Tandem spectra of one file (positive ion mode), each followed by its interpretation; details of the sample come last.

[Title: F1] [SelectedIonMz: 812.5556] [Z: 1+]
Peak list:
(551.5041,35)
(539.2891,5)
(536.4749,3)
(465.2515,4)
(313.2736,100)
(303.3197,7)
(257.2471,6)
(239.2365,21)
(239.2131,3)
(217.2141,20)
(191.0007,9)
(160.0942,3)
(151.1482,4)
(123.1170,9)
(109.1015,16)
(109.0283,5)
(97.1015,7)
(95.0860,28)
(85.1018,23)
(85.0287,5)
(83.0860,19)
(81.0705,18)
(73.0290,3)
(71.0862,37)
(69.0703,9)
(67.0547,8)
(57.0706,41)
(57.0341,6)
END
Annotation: Level 3: SQDG 16:0_16:0 | C41H78O12S | [M+NH4]+. The spectrum gives chain length, not branching or attachment site. tR 909 s.
Peaks:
57.0341: C3H5O+
57.0706: C4H9+
67.0547: C5H7+
69.0703: C5H9+
71.0862: C5H11+
81.0705: C6H9+
83.0860: C6H11+
85.0287: C4H5O2+
85.1018: C6H13+
95.0860: C7H11+
97.1015: C7H13+
109.0283: C6H5O2+
109.1015: C8H13+
123.1170: C9H15+
191.0007: C6H7O5S+
539.2891: C25H47O10S+
551.5041: C35H67O4+

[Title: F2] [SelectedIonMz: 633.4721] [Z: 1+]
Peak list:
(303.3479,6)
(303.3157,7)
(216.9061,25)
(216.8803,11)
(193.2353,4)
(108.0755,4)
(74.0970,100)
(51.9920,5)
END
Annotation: Unassigned. tR 910 s.

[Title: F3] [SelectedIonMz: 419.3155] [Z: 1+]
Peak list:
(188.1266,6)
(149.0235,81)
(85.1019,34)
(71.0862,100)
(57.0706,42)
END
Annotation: No annotation. tR 912 s.

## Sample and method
Species: Fischerella muscicola PCC 7414
MS platform: Q Exactive HF
Extract: solid phase extraction
Setting: shaking flask culture
Material: culture supernatant
Data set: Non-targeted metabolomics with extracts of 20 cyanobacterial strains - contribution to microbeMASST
